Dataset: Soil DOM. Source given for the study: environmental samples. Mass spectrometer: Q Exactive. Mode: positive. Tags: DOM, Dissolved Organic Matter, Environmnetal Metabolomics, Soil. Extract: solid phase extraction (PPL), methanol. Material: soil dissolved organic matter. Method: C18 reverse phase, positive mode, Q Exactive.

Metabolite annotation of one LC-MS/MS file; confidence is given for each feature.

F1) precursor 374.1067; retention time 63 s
100.1117:62 247.0591:23[C13H11O5+] 275.0537:26[C14H11O6+ loss of CH9NO4] 293.0641:48[C14H13O7+ loss of CH7NO3] 311.0745:36[C14H15O8+ loss of CH5NO2] 321.0586:51[C15H13O8+ loss of 2 H2O + NH3] 339.0330:22 339.0694:100[C15H15O9+ loss of H2O + NH3] 339.1069:29 357.0803:57[C15H17O10+ loss of NH3]
ID: Ion formula C15H20NO10+; adduct and structure open. Confidence 0.99.

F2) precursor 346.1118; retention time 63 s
100.1116:44 219.0649:25[C12H11O4+] 247.0592:26[C13H11O5+ loss of CH9NO4] 265.0692:47[C13H13O6+ loss of CH7NO3] 283.0797:40[C13H15O7+ loss of CH5NO2] 293.0643:47[C14H13O7+ loss of 2 H2O + NH3] 311.0373:46 311.0746:100[C14H15O8+ loss of H2O + NH3] 311.1108:31 329.0851:50[C14H17O9+ loss of NH3]
ID: Ion formula C14H20NO9+; adduct and structure open. Confidence 1.00.

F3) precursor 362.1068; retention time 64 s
235.0592:27[C12H11O5+] 263.0536:38[C13H11O6+ loss of CH9NO4] 267.0486:28[C12H11O7+ loss of C2H9NO3] 281.0643:48[C13H13O7+ loss of CH7NO3] 299.0739:27[C13H15O8+ loss of CH5NO2] 309.0585:51[C14H13O8+ loss of 2 H2O + NH3] 309.0948:30 327.0694:100[C14H15O9+ loss of H2O + NH3] 327.1063:34 345.0799:36[C14H17O10+ loss of NH3]
ID: Ion formula C14H20NO10+; adduct and structure open. Confidence 1.00.

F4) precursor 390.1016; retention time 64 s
100.1117:61 291.0483:27[C14H11O7+ loss of CH9NO4] 295.0440:29[C13H11O8+ loss of C2H9NO3] 309.0585:66[C14H13O8+ loss of CH7NO3] 327.0705:33[C14H15O9+ loss of CH5NO2] 337.0537:63[C15H13O9+ loss of 2 H2O + NH3] 337.0909:36 355.0641:100[C15H15O10+ loss of H2O + NH3] 355.1014:39 373.0732:33
ID: Ion formula C15H20NO11+; adduct and structure open. Confidence 1.00.

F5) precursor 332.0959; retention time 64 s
237.0386:21[C11H9O6+ loss of C2H9NO3] 251.0536:49[C12H11O6+ loss of CH7NO3] 251.0897:25 269.0642:50[C12H13O7+ loss of CH5NO2] 279.0485:45[C13H11O7+ loss of 2 H2O + NH3] 279.0845:33 297.0589:100[C13H13O8+ loss of H2O + NH3] 297.0950:48 315.0686:50 315.1054:26
ID: Ion formula C13H18NO9+; adduct and structure open. Confidence 0.91.

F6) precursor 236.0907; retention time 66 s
126.0546:3[C6H8NO2+] 159.0646:26[C7H11O4+ loss of C5H3N] 176.0691:4[C10H10NO2+ loss of C2H4O2] 190.0492:3[C10H8NO3+ loss of C2H6O] 190.0847:10[C11H12NO2+ loss of CH2O2] 192.0630:3 192.1003:7[C11H14NO2+ loss of CO2] 218.0790:15 218.1164:7 236.0910:100[precursor]
ID: Ion formula C12H14NO4+; adduct and structure open. Confidence 0.99.

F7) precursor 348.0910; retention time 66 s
221.0448:30 249.0374:31 267.0490:63[C12H11O7+ loss of CH7NO3] 267.0840:34 285.0587:47[C12H13O8+ loss of CH5NO2] 295.0432:54[C13H11O8+ loss of 2 H2O + NH3] 295.0795:54 313.0531:100[C13H13O9+ loss of H2O + NH3] 313.0896:77 331.0641:36[C13H15O10+ loss of NH3]
ID: Ion formula C13H18NO10+; adduct and structure open. Class: Carboxylic acids and derivatives. Confidence 0.99.

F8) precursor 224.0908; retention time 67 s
141.9582:6 164.0694:10[C9H10NO2+ loss of C2H4O2] 178.0852:25[C10H12NO2+ loss of CH2O2] 182.9017:13 192.0641:18[C10H10NO3+ loss of CH4O] 196.0956:6[C10H14NO3+ loss of CO] 206.0445:12 206.0800:63[C11H12NO3+ loss of H2O] 206.1144:9 224.0904:100[precursor]
ID: C11H14NO4+; most likely C11H13NO4 as [M+H]+. No structure assigned. Confidence 0.77.

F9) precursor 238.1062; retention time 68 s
91.0539:8[C7H7+] 119.0485:16[C8H7O+] 138.0543:7[C7H8NO2+] 178.0847:7[C10H12NO2+ loss of C2H4O2] 179.0692:36[C10H11O3+ loss of C2H5NO] 192.1007:10[C11H14NO2+ loss of CH2O2] 206.0797:6[C11H12NO3+ loss of CH4O] 220.0586:8 220.0956:25[C12H14NO3+ loss of H2O] 238.1069:100[precursor]
ID: C12H16NO4+; most likely C12H15NO4 as [M+H]+. No structure assigned. Confidence 0.81.

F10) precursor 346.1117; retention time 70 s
100.1116:61 251.0530:25 265.0694:48[C13H13O6+ loss of CH7NO3] 283.0803:26[C13H15O7+ loss of CH5NO2] 293.0635:52[C14H13O7+ loss of 2 H2O + NH3] 293.1000:22 311.0381:37 311.0746:100[C14H15O8+ loss of H2O + NH3] 311.1109:23 329.0852:44[C14H17O9+ loss of NH3]
ID: Ion formula C14H20NO9+; adduct and structure open. Confidence 1.00.

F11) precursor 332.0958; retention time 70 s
100.1116:46 205.0484:24[C11H9O4+] 251.0534:51[C12H11O6+ loss of CH7NO3] 269.0642:40[C12H13O7+ loss of CH5NO2] 279.0518:45 279.0845:39 297.0587:100[C13H13O8+ loss of H2O + NH3] 297.0950:57 315.0688:48[C13H15O9+ loss of NH3] 315.1048:26
ID: Ion formula C13H18NO9+; adduct and structure open. Confidence 0.91.

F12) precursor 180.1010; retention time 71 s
80.0493:2[C5H6N+] 121.0881:2[C8H11N+•] 124.0385:5[C6H6NO2+ loss of C4H8] 134.0593:4[C8H8NO+ loss of C2H6O] 134.0957:8[C9H12N+ loss of CH2O2] 136.0753:3[C8H10NO+ loss of C2H4O] 152.0698:5[C8H10NO2+ loss of C2H4] 162.0542:7 162.0905:19[C10H12NO+ loss of H2O] 180.1007:100[precursor]
ID: C10H14NO2+; most likely C10H13NO2 as [M+H]+. No structure assigned. Confidence 0.91.
Chance of each structure for C10H13NO2 [M+H]+: fusaric acid, CCCCc1ccc(C(=O)O)nc1, p=8%; 3-(5-ethyl-2-pyridinyl)propanoic acid, CCc1ccc(CCC(=O)O)nc1, p=4%; not listed, p=88%

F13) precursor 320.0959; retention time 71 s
193.0488:25[C10H9O4+] 221.0438:28[C11H9O5+ loss of CH9NO4] 225.0388:27[C10H9O6+ loss of C2H9NO3] 239.0540:53[C11H11O6+ loss of CH7NO3] 257.0649:43[C11H13O7+ loss of CH5NO2] 267.0487:46[C12H11O7+ loss of 2 H2O + NH3] 267.0837:37 285.0587:100[C12H13O8+ loss of H2O + NH3] 285.0946:41 303.0688:28[C12H15O9+ loss of NH3]
ID: Ion formula C12H18NO9+; adduct and structure open. Confidence 0.99.

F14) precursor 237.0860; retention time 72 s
138.0542:8[C7H8NO2+ loss of C4H5NO2] 160.0680:3 177.0657:5[C9H9N2O2+ loss of C2H4O2] 191.0821:8 192.0646:4[C10H10NO3+ loss of CH3NO] 193.0966:3[C10H13N2O2+ loss of CO2] 201.0648:9[C11H9N2O2+ loss of 2 H2O] 219.0763:34[C11H11N2O3+ loss of H2O] 219.1111:15 237.0863:100[precursor]
ID: Ion formula C11H13N2O4+; adduct and structure open. Confidence 1.00.

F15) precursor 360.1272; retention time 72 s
100.1117:100 279.0488:41[C13H11O7+ loss of C2H11NO2] 279.0848:31[C14H15O6+ loss of CH7NO3] 297.0589:31[C13H13O8+ loss of C2H9NO] 307.0435:33 307.0797:42[C15H15O7+ loss of 2 H2O + NH3] 325.0538:81 325.0910:63[C15H17O8+ loss of H2O + NH3] 343.0647:35 343.1019:27[C15H19O9+ loss of NH3]
ID: Ion formula C15H22NO9+; adduct and structure open. Confidence 0.99.

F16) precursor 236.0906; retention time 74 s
159.0645:61[C7H11O4+ loss of C5H3N] 176.0691:6[C10H10NO2+ loss of C2H4O2] 190.0848:10[C11H12NO2+ loss of CH2O2] 192.0633:4 192.1004:5[C11H14NO2+ loss of CO2] 208.0957:3[C11H14NO3+ loss of CO] 218.0448:6 218.0795:21[C12H12NO3+ loss of H2O] 218.1165:10 236.0900:100[precursor]
ID: Ion formula C12H14NO4+; adduct and structure open. Confidence 0.99.

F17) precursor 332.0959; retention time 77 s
100.1115:42 237.0375:25[C11H9O6+ loss of C2H9NO3] 251.0538:52[C12H11O6+ loss of CH7NO3] 269.0650:41[C12H13O7+ loss of CH5NO2] 279.0484:53[C13H11O7+ loss of 2 H2O + NH3] 279.0847:38 297.0588:100[C13H13O8+ loss of H2O + NH3] 297.0953:65 315.0688:59[C13H15O9+ loss of NH3] 315.1060:32
ID: Ion formula C13H18NO9+; adduct and structure open. Confidence 0.91.

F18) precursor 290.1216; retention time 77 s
181.0484:42[C9H9O4+] 209.0437:49[C10H9O5+ loss of C2H11NO2] 209.0792:49[C11H13O4+ loss of CH7NO3] 227.0531:42 237.0378:35 237.0751:61[C12H13O5+ loss of 2 H2O + NH3] 255.0485:97 255.0848:100[C12H15O6+ loss of H2O + NH3] 273.0588:56 273.0948:39
ID: Ion formula C12H20NO7+; adduct and structure open. Confidence 0.99.

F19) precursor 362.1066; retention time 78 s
100.1115:60 235.0591:43[C12H11O5+] 263.0525:39 281.0642:71[C13H13O7+ loss of CH7NO3] 299.0744:39[C13H15O8+ loss of CH5NO2] 309.0590:67[C14H13O8+ loss of 2 H2O + NH3] 309.0955:47 327.0692:100[C14H15O9+ loss of H2O + NH3] 327.1064:36 345.0793:38[C14H17O10+ loss of NH3]
ID: Ion formula C14H20NO10+; adduct and structure open. Confidence 1.00.

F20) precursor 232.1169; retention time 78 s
84.0442:58[C4H6NO+] 98.0595:50[C5H8NO+] 112.0751:31[C6H10NO+] 138.0545:44[C7H8NO2+ loss of C3H10O3] 140.0701:75[C7H10NO2+ loss of C3H8O3] 172.0964:76[C8H14NO3+ loss of C2H4O2] 197.0807:33[C10H13O4+ loss of H2O + NH3] 208.9543:56 214.1067:32[C10H16NO4+ loss of H2O] 232.1162:100[precursor]
ID: Ion formula C10H18NO5+; adduct and structure open. Confidence 0.99.

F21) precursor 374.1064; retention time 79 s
100.1117:82 247.0589:25[C13H11O5+] 275.0541:29[C14H11O6+ loss of CH9NO4] 293.0636:53[C14H13O7+ loss of CH7NO3] 311.0749:37[C14H15O8+ loss of CH5NO2] 321.0587:45[C15H13O8+ loss of 2 H2O + NH3] 321.0957:23 339.0697:100[C15H15O9+ loss of H2O + NH3] 339.1068:29 357.0797:51[C15H17O10+ loss of NH3]
ID: Ion formula C15H20NO10+; adduct and structure open. Confidence 0.99.

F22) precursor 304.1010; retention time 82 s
177.0534:24[C10H9O3+] 195.0634:30[C10H11O4+] 205.0487:26[C11H9O4+ loss of CH9NO4] 223.0591:51[C11H11O5+ loss of CH7NO3] 241.0698:39[C11H13O6+ loss of CH5NO2] 251.0548:45[C12H11O6+ loss of 2 H2O + NH3] 251.0895:26 269.0643:100[C12H13O7+ loss of H2O + NH3] 269.1002:28 287.0749:53[C12H15O8+ loss of NH3]
ID: Formula only (level 4): ion C12H18NO8+; adduct uncertain.

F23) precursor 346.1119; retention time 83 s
100.1117:33 247.0593:25[C13H11O5+ loss of CH9NO4] 251.0542:27[C12H11O6+ loss of C2H9NO3] 265.0692:56[C13H13O6+ loss of CH7NO3] 283.0796:33[C13H15O7+ loss of CH5NO2] 293.0641:56[C14H13O7+ loss of 2 H2O + NH3] 293.1003:30 311.0742:100[C14H15O8+ loss of H2O + NH3] 311.1106:29 329.0848:43[C14H17O9+ loss of NH3]
ID: Ion formula C14H20NO9+; adduct and structure open. Confidence 1.00.

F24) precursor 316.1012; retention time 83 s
100.1118:26 165.0540:33[C9H9O3+] 207.0636:33[C11H11O4+] 235.0587:52[C12H11O5+ loss of CH7NO3] 253.0696:41[C12H13O6+ loss of CH5NO2] 263.0538:30[C13H11O6+ loss of 2 H2O + NH3] 281.0642:100[C13H13O7+ loss of H2O + NH3] 281.1007:61 299.0746:92[C13H15O8+ loss of NH3] 299.1103:29
ID: Ion formula C13H18NO8+; adduct and structure open. Confidence 0.91.

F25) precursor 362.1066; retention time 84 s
193.0483:28[C10H9O4+] 263.0540:36[C13H11O6+ loss of CH9NO4] 267.0489:29[C12H11O7+ loss of C2H9NO3] 281.0637:59[C13H13O7+ loss of CH7NO3] 299.0747:38[C13H15O8+ loss of CH5NO2] 309.0584:56[C14H13O8+ loss of 2 H2O + NH3] 309.0948:32 327.0693:100[C14H15O9+ loss of H2O + NH3] 327.1068:34 345.0780:33
ID: Ion formula C14H20NO10+; adduct and structure open. Confidence 1.00.

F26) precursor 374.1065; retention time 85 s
100.1117:45 275.0537:40[C14H11O6+ loss of CH9NO4] 293.0640:56[C14H13O7+ loss of CH7NO3] 293.1011:37 311.0753:32[C14H15O8+ loss of CH5NO2] 321.0590:49[C15H13O8+ loss of 2 H2O + NH3] 321.0959:34 339.0697:100[C15H15O9+ loss of H2O + NH3] 339.1063:42 357.0801:43[C15H17O10+ loss of NH3]
ID: Ion formula C15H20NO10+; adduct and structure open. Confidence 0.99.

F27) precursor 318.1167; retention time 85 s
177.0540:21[C10H9O3+] 195.0641:18[C10H11O4+] 219.0642:29[C12H11O4+ loss of CH9NO4] 237.0741:43[C12H13O5+ loss of CH7NO3] 255.0857:23[C12H15O6+ loss of CH5NO2] 265.0692:44[C13H13O6+ loss of 2 H2O + NH3] 283.0436:30 283.0795:100[C13H15O7+ loss of H2O + NH3] 301.0526:17 301.0894:47
ID: C13H20NO8+; most likely C13H16O8 as [M+NH4]+. No structure assigned. Confidence 0.94.

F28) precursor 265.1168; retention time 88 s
188.0918:5[C8H14NO4+ loss of C5H3N] 191.1175:1[C11H15N2O+ loss of C2H2O3] 201.1019:1[C12H13N2O+ loss of CH2O2 + H2O] 203.1172:2[C12H15N2O+ loss of CH2O3] 219.1126:6[C12H15N2O2+ loss of CH2O2] 221.1283:2[C12H17N2O2+ loss of CO2] 229.0963:6[C13H13N2O2+ loss of 2 H2O] 247.0730:5 247.1066:27[C13H15N2O3+ loss of H2O] 265.1178:100[precursor]
ID: Ion formula C13H17N2O4+; adduct and structure open. Confidence 0.99.

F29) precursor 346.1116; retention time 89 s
219.0638:22[C12H11O4+] 247.0584:29[C13H11O5+ loss of CH9NO4] 265.0691:51[C13H13O6+ loss of CH7NO3] 283.0796:35[C13H15O7+ loss of CH5NO2] 293.0638:51[C14H13O7+ loss of 2 H2O + NH3] 293.0995:30 311.0381:22 311.0743:100[C14H15O8+ loss of H2O + NH3] 311.1111:24 329.0850:31[C14H17O9+ loss of NH3]
ID: Ion formula C14H20NO9+; adduct and structure open. Confidence 1.00.

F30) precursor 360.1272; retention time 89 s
261.0744:30[C14H13O5+ loss of CH9NO4] 279.0485:27[C13H11O7+ loss of C2H11NO2] 279.0845:34[C14H15O6+ loss of CH7NO3] 297.0950:28[C14H17O7+ loss of CH5NO2] 307.0427:40 307.0794:53[C15H15O7+ loss of 2 H2O + NH3] 325.0532:65 325.0908:100[C15H17O8+ loss of H2O + NH3] 343.0655:34 343.0973:36
ID: C15H22NO9+; most likely C15H18O9 as [M+NH4]+. No structure assigned. Confidence 0.95.

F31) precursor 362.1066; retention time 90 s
221.0436:28[C11H9O5+] 253.0694:26[C12H13O6+] 267.0487:33[C12H11O7+ loss of C2H9NO3] 281.0639:60[C13H13O7+ loss of CH7NO3] 299.0733:33 309.0582:58 309.0947:52 327.0690:100[C14H15O9+ loss of H2O + NH3] 327.1065:44 345.0800:28[C14H17O10+ loss of NH3]
ID: C14H20NO10+; most likely C14H16O10 as [M+NH4]+. No structure assigned. Confidence 0.95.

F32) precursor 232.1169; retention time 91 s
84.0441:60[C4H6NO+] 98.0595:63[C5H8NO+] 138.0543:47[C7H8NO2+ loss of C3H10O3] 140.0701:100[C7H10NO2+ loss of C3H8O3] 182.0805:60[C9H12NO3+ loss of CH6O2] 190.1073:62[C8H16NO4+ loss of C2H2O] 197.0811:71 208.9543:69 214.1064:52[C10H16NO4+ loss of H2O] 232.1162:96[precursor]
ID: Ion formula C10H18NO5+; adduct and structure open. Confidence 0.99.

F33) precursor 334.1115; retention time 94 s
165.0541:26[C9H9O3+] 239.0539:26[C11H11O6+ loss of C2H9NO3] 253.0702:56[C12H13O6+ loss of CH7NO3] 271.0796:35[C12H15O7+ loss of CH5NO2] 281.0640:69[C13H13O7+ loss of 2 H2O + NH3] 281.1002:32 285.0597:28[C12H13O8+ loss of CH7NO] 299.0742:100[C13H15O8+ loss of H2O + NH3] 299.1104:32 317.0848:27[C13H17O9+ loss of NH3]
ID: C13H20NO9+; most likely C13H16O9 as [M+NH4]+. No structure assigned. Confidence 0.95.

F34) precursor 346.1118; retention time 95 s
205.0479:25[C11H9O4+] 247.0591:29[C13H11O5+ loss of CH9NO4] 251.0535:26[C12H11O6+ loss of C2H9NO3] 265.0694:47[C13H13O6+ loss of CH7NO3] 283.0801:32[C13H15O7+ loss of CH5NO2] 293.0641:44[C14H13O7+ loss of 2 H2O + NH3] 293.1000:30 311.0744:100[C14H15O8+ loss of H2O + NH3] 311.1104:28 329.0859:45[C14H17O9+ loss of NH3]
ID: C14H20NO9+; most likely C14H16O9 as [M+NH4]+. No structure assigned. Confidence 0.96.

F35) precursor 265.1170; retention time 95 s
191.1177:5[C11H15N2O+ loss of C2H2O3] 201.1013:3[C12H13N2O+ loss of CH2O2 + H2O] 203.1173:3[C12H15N2O+ loss of CH2O3] 205.0968:3[C11H13N2O2+ loss of C2H4O2] 219.1137:7 229.0967:7[C13H13N2O2+ loss of 2 H2O] 247.0326:3 247.0721:7 247.1069:28[C13H15N2O3+ loss of H2O] 265.1180:100[precursor]
ID: Ion formula C13H17N2O4+; adduct and structure open. Confidence 0.99.
Chance of each structure for C13H16N2O4 [M+H]+: Sanguinolentaquinone, O=C1C=C(NCCCO)c2c(CCO)c[nH]c2C1=O, p=18%; not listed, p=82%

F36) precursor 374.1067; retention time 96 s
233.0441:26[C12H9O5+] 275.0542:29[C14H11O6+ loss of CH9NO4] 275.0899:29 293.0642:51[C14H13O7+ loss of CH7NO3] 311.0735:33 321.0592:35[C15H13O8+ loss of 2 H2O + NH3] 321.0927:37 339.0701:100[C15H15O9+ loss of H2O + NH3] 339.1064:61 357.0795:48[C15H17O10+ loss of NH3]
ID: C15H20NO10+; most likely C15H16O10 as [M+NH4]+. No structure assigned. Confidence 0.95.

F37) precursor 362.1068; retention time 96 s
235.0591:37[C12H11O5+] 263.0546:43[C13H11O6+ loss of CH9NO4] 267.0482:45[C12H11O7+ loss of C2H9NO3] 281.0637:70[C13H13O7+ loss of CH7NO3] 299.0733:50 309.0581:66 309.0948:65 327.0691:100[C14H15O9+ loss of H2O + NH3] 327.1062:60 345.0793:46[C14H17O10+ loss of NH3]
ID: C14H20NO10+; most likely C14H16O10 as [M+NH4]+. No structure assigned. Confidence 0.96.

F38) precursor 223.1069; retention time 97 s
135.0433:4[C8H7O2+ loss of C3H8N2O] 149.0589:5[C9H9O2+ loss of C2H6N2O] 177.0529:9 177.1023:9[C10H13N2O+ loss of CH2O2] 178.0856:8[C10H12NO2+ loss of CH3NO] 179.0810:9[C9H11N2O2+ loss of C2H4O] 205.0602:9 205.0964:49[C11H13N2O2+ loss of H2O] 206.0433:4 223.1070:100[precursor]
ID: C11H15N2O3+; most likely C11H14N2O3 as [M+H]+. No structure assigned. Confidence 0.78.
